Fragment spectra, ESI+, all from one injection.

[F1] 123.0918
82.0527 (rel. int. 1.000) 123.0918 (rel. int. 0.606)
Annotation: The ion is C7H11N2+. Elutes at 19.7 min.
Chance of each structure for C7H10N2 [M+H]+: N-prop-2-enyl-1H-pyrrol-2-amine, C=CCNc1ccc[nH]1, p=0.07; 5-but-3-enyl-1H-imidazole, C=CCCc1cnc[nH]1, p=0.06; other, p=0.87

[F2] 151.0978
68.0497 (rel. int. 0.175) [C4H6N+ loss of C3H5N3] 69.0451 (rel. int. 0.077) [C3H5N2+ loss of C4H6N2] 77.9988 (rel. int. 0.084) 83.0606 (rel. int. 0.070) [C4H7N2+ loss of C3H4N2] 87.0043 (rel. int. 0.451) 109.0763 (rel. int. 0.086) [C6H9N2+ loss of CH2N2] 110.0714 (rel. int. 0.580) [C5H8N3+ loss of C2H3N] 111.0794 (rel. int. 1.000) 113.9637 (rel. int. 0.153) 151.0980 (rel. int. 0.541) [C7H11N4+ (precursor)]
Annotation: The ion is C7H11N4+. Elutes at 19.8 min.

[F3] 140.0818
56.0499 (rel. int. 0.033) 57.0452 (rel. int. 0.072) [C2H5N2+ loss of C4H5NO] 57.9352 (rel. int. 0.074) 58.0292 (rel. int. 1.000) [C2H4NO+ loss of C4H6N2] 81.0447 (rel. int. 0.031) 98.0715 (rel. int. 0.174) [C4H8N3+ loss of C2H2O] 99.0554 (rel. int. 0.203) [C4H7N2O+ loss of C2H3N] 116.9722 (rel. int. 0.156) 122.0713 (rel. int. 0.099) [C6H8N3+ loss of H2O] 140.0823 (rel. int. 0.188) [C6H10N3O+ (precursor)]
Annotation: The ion is C6H10N3O+. Elutes at 19.9 min.

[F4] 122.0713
54.0343 (rel. int. 0.093) [C3H4N+ loss of C3H4N2] 81.0450 (rel. int. 0.402) [C4H5N2+ loss of C2H3N] 82.0528 (rel. int. 0.044) 95.0607 (rel. int. 0.093) [C5H7N2+ loss of HCN] 122.0716 (rel. int. 1.000) [C6H8N3+ (precursor)]
Annotation: The ion is C6H8N3+. Elutes at 19.9 min.

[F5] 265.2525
55.0547 (rel. int. 0.235) [C4H7+] 67.0544 (rel. int. 0.130) [C5H7+] 69.0702 (rel. int. 0.266) [C5H9+] 81.0699 (rel. int. 0.083) [C6H9+] 83.0855 (rel. int. 0.073) [C6H11+] 95.0857 (rel. int. 0.068) [C7H11+] 97.1012 (rel. int. 0.153) [C7H13+] 109.1011 (rel. int. 0.079) [C8H13+] 247.2422 (rel. int. 0.182) [C18H31+ loss of H2O] 265.2529 (rel. int. 1.000) [C18H33O+ (precursor)]
Annotation: The ion is C18H33O+. Elutes at 20.0 min.

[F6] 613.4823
67.0545 (rel. int. 0.111) [C5H7+] 79.0543 (rel. int. 0.083) [C6H7+] 81.0700 (rel. int. 0.100) [C6H9+] 93.0701 (rel. int. 0.065) [C7H9+] 95.0855 (rel. int. 0.099) [C7H11+] 105.0702 (rel. int. 0.072) [C8H9+] 119.0857 (rel. int. 0.039) [C9H11+] 335.2599 (rel. int. 0.076) 595.4735 (rel. int. 0.068) [C39H63O4+ loss of H2O] 613.4841 (rel. int. 1.000) [C39H65O5+ (precursor)]
Annotation: The ion is C39H65O5+. Elutes at 20.0 min.

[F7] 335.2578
67.0545 (rel. int. 0.196) [C5H7+] 79.0545 (rel. int. 0.044) [C6H7+] 81.0699 (rel. int. 0.148) [C6H9+] 91.0545 (rel. int. 0.039) [C7H7+] 93.0699 (rel. int. 0.142) [C7H9+] 95.0855 (rel. int. 0.153) [C7H11+] 109.1011 (rel. int. 0.036) [C8H13+] 261.2225 (rel. int. 0.039) [C18H29O+ loss of C3H6O2] 321.8608 (rel. int. 0.036) 335.2578 (rel. int. 1.000) [C21H35O3+ (precursor)]
Annotation: The ion is C21H35O3+. Possibly formed in the source. Elutes at 20.1 min.

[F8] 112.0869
54.0342 (rel. int. 0.021) [C3H4N+ loss of C2H6N2] 55.0547 (rel. int. 0.049) [C4H7+ loss of CH3N3] 70.0654 (rel. int. 0.205) [C4H8N+ loss of CH2N2] 71.0606 (rel. int. 0.121) [C3H7N2+ loss of C2H3N] 83.0857 (rel. int. 0.075) 85.0763 (rel. int. 0.076) [C4H9N2+ loss of HCN] 89.0022 (rel. int. 0.185) 95.0606 (rel. int. 0.066) [C5H7N2+ loss of NH3] 98.0074 (rel. int. 0.169) 112.0872 (rel. int. 1.000) [C5H10N3+ (precursor)]
Annotation: The ion is C5H10N3+. Elutes at 20.1 min.

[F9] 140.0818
56.0499 (rel. int. 0.054) [C3H6N+ loss of C3H4N2O] 57.0451 (rel. int. 0.054) [C2H5N2+ loss of C4H5NO] 57.9353 (rel. int. 0.230) 58.0292 (rel. int. 1.000) [C2H4NO+ loss of C4H6N2] 98.0715 (rel. int. 0.391) [C4H8N3+ loss of C2H2O] 99.0556 (rel. int. 0.393) [C4H7N2O+ loss of C2H3N] 116.9721 (rel. int. 0.622) 122.0714 (rel. int. 0.136) [C6H8N3+ loss of H2O] 123.0922 (rel. int. 0.039) 140.0821 (rel. int. 0.357) [C6H10N3O+ (precursor)]
Annotation: The ion is C6H10N3O+. Elutes at 20.2 min.

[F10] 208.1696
67.0545 (rel. int. 0.444) [C5H7+] 79.0545 (rel. int. 0.259) [C6H7+] 81.0700 (rel. int. 0.689) [C6H9+] 93.0701 (rel. int. 0.297) [C7H9+] 95.0857 (rel. int. 0.433) [C7H11+] 107.0858 (rel. int. 0.441) [C8H11+] 131.0856 (rel. int. 0.291) [C10H11+ loss of C3H11NO] 173.1327 (rel. int. 1.000) [C13H17+ loss of H2O + NH3] 191.1434 (rel. int. 0.566) [C13H19O+ loss of NH3] 208.1700 (rel. int. 0.488) [C13H22NO+ (precursor)]
Annotation: The ion is C13H22NO+. Elutes at 20.3 min.

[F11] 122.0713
54.0343 (rel. int. 0.101) [C3H4N+ loss of C3H4N2] 68.0497 (rel. int. 0.064) [C4H6N+ loss of C2H2N2] 79.0543 (rel. int. 0.031) 81.0449 (rel. int. 0.267) [C4H5N2+ loss of C2H3N] 82.0525 (rel. int. 0.110) 95.0606 (rel. int. 0.178) [C5H7N2+ loss of HCN] 105.0452 (rel. int. 0.016) [C6H5N2+ loss of NH3] 105.0706 (rel. int. 0.017) 107.0733 (rel. int. 0.052) 122.0715 (rel. int. 1.000) [C6H8N3+ (precursor)]
Annotation: The ion is C6H8N3+. Elutes at 20.3 min.

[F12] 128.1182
58.0656 (rel. int. 0.225) [C3H8N+ loss of C3H6N2] 70.0654 (rel. int. 0.731) [C4H8N+ loss of C2H6N2] 77.0419 (rel. int. 0.104) 82.0652 (rel. int. 0.076) [C5H8N+ loss of CH6N2] 83.0857 (rel. int. 0.097) 85.0762 (rel. int. 0.202) [C4H9N2+ loss of C2H5N] 86.0601 (rel. int. 0.218) 105.0731 (rel. int. 0.094) 111.0919 (rel. int. 1.000) [C6H11N2+ loss of NH3] 128.1181 (rel. int. 0.172) [C6H14N3+ (precursor)]
Annotation: The ion is C6H14N3+. Elutes at 20.4 min.
Chance of each structure for C6H13N3 [M+H]+: 3-(3-aminopropylamino)propanenitrile, N#CCCNCCCN, p=0.10; (2-methyl-1,4,5,6-tetrahydropyrimidin-6-yl)methanamine, CC1=NCCC(CN)N1, p=0.06; other, p=0.84

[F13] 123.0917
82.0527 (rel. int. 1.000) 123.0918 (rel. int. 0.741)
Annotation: Ion C7H11N2+, likely [M+H]+ of C7H10N2; structure open. Elutes at 20.5 min.

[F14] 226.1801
67.0545 (rel. int. 0.537) [C5H7+] 81.0700 (rel. int. 1.000) [C6H9+] 95.0857 (rel. int. 0.884) [C7H11+] 107.0857 (rel. int. 0.499) [C8H11+] 131.0858 (rel. int. 0.410) [C10H11+ loss of C3H13NO2] 163.1484 (rel. int. 0.423) [C12H19+ loss of CH5NO2] 173.1327 (rel. int. 0.968) [C13H17+ loss of 2 H2O + NH3] 191.1432 (rel. int. 0.454) [C13H19O+ loss of H2O + NH3] 209.1541 (rel. int. 0.544) [C13H21O2+ loss of NH3] 226.1804 (rel. int. 0.922) [C13H24NO2+ (precursor)]
Annotation: The ion is C13H24NO2+. Elutes at 20.5 min.

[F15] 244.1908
55.0547 (rel. int. 0.687) [C4H7+] 69.0702 (rel. int. 0.357) [C5H9+] 81.0700 (rel. int. 0.536) [C6H9+] 83.0857 (rel. int. 0.565) [C6H11+] 95.0857 (rel. int. 0.386) [C7H11+] 97.1014 (rel. int. 0.388) [C7H13+] 163.1483 (rel. int. 1.000) [C12H19+ loss of CH7NO3] 181.1589 (rel. int. 0.970) [C12H21O+ loss of CH5NO2] 226.1808 (rel. int. 0.610) [C13H24NO2+ loss of H2O] 244.1908 (rel. int. 0.614) [C13H26NO3+ (precursor)]
Annotation: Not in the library, but it fragments like Brassylic acid (O=C(O)CCCCCCCCCCCC(=O)O) offset by -0.9840 = +HN -O. Likely C13H25NO3, observed as [M+H]+. Likely change: O replaced by NH (such as acid to amide). The formula is firmer than the structure. Elutes at 20.6 min.

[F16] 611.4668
67.0545 (rel. int. 0.128) [C5H7+] 79.0543 (rel. int. 0.095) [C6H7+] 81.0701 (rel. int. 0.097) [C6H9+] 91.0540 (rel. int. 0.085) [C7H7+] 93.0699 (rel. int. 0.091) [C7H9+] 105.0702 (rel. int. 0.104) [C8H9+] 131.0854 (rel. int. 0.070) [C10H11+] 335.2580 (rel. int. 0.085) [C21H35O3+] 593.4572 (rel. int. 0.069) [C39H61O4+ loss of H2O] 611.4668 (rel. int. 1.000) [C39H63O5+ (precursor)]
Annotation: The ion is C39H63O5+. Elutes at 20.6 min.

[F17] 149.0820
67.0293 (rel. int. 1.000) [C3H3N2+ loss of C4H6N2] 107.0607 (rel. int. 0.080) [C6H7N2+ loss of CH2N2] 108.0682 (rel. int. 0.731) [C6H8N2+•] 122.0715 (rel. int. 0.134) [C6H8N3+ loss of HCN] 140.0827 (rel. int. 0.078) 149.0823 (rel. int. 0.619) [C7H9N4+ (precursor)]
Annotation: Ion C7H9N4+, likely [M+H]+ of C7H8N4; structure open. Elutes at 20.7 min.
Chance of each structure for C7H8N4 [M+H]+: (2,6-dimethylpyrimidin-4-yl)cyanamide, Cc1cc(NC#N)nc(C)n1, p=0.46; (4,6-Dimethylpyrimidin-2-yl)cyanamide, Cc1cc(C)nc(NC#N)n1, p=0.04; other, p=0.50

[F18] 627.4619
67.0544 (rel. int. 0.254) [C5H7+] 79.0545 (rel. int. 0.229) [C6H7+] 81.0699 (rel. int. 0.131) [C6H9+] 91.0544 (rel. int. 0.229) [C7H7+] 93.0700 (rel. int. 0.138) [C7H9+] 219.1744 (rel. int. 0.340) [C15H23O+] 275.2002 (rel. int. 0.216) [C18H27O2+] 335.2586 (rel. int. 0.442) [C21H35O3+] 349.2375 (rel. int. 0.207) [C21H33O4+] 609.4526 (rel. int. 1.000) [C39H61O5+ loss of H2O]
Annotation: Ion formula probably C39H63O6+. Elutes at 20.9 min.

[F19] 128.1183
58.0655 (rel. int. 0.213) [C3H8N+ loss of C3H6N2] 59.0608 (rel. int. 0.090) [C2H7N2+ loss of C4H7N] 70.0654 (rel. int. 0.660) [C4H8N+ loss of C2H6N2] 77.0419 (rel. int. 0.039) 85.0399 (rel. int. 0.061) 85.0763 (rel. int. 0.211) [C4H9N2+ loss of C2H5N] 86.0602 (rel. int. 0.196) 100.0868 (rel. int. 0.075) [C4H10N3+ loss of C2H4] 111.0919 (rel. int. 1.000) [C6H11N2+ loss of NH3] 128.1183 (rel. int. 0.174) [C6H14N3+ (precursor)]
Annotation: Ion C6H14N3+, likely [M+H]+ of C6H13N3; structure open. Elutes at 20.9 min.
Chance of each structure for C6H13N3 [M+H]+: 2-(2-methyl-4,5-dihydroimidazol-1-yl)ethanamine, CC1=NCCN1CCN, p=0.23; (2-methyl-1,4,5,6-tetrahydropyrimidin-6-yl)methanamine, CC1=NCCC(CN)N1, p=0.06; 2,6-dimethyl-1,4,5,6-tetrahydropyrimidin-4-amine, CC1=NC(N)CC(C)N1, p=0.04; other, p=0.67

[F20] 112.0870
55.0547 (rel. int. 0.059) [C4H7+ loss of CH3N3] 68.0498 (rel. int. 0.050) [C4H6N+ loss of CH4N2] 70.0654 (rel. int. 0.266) [C4H8N+ loss of CH2N2] 71.0606 (rel. int. 0.138) [C3H7N2+ loss of C2H3N] 83.0857 (rel. int. 0.113) 85.0761 (rel. int. 0.084) [C4H9N2+ loss of HCN] 89.0021 (rel. int. 0.209) 95.0607 (rel. int. 0.070) [C5H7N2+ loss of NH3] 98.0075 (rel. int. 0.151) 112.0872 (rel. int. 1.000) [C5H10N3+ (precursor)]
Annotation: The ion is C5H10N3+. Elutes at 20.9 min.

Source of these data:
Sample origin: Camellia sinensis
MS platform: Thermo Q-Exactive Focus
This injection: factory: Hunan Baishaxi Tea Factory Co. Ltd; treatment: Fuzhuan brick tea; time: 1 years storage; material: dark tea leaves
Dataset: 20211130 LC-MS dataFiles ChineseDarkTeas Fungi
Keywords: Chinese dark teas, fungi
MassIVE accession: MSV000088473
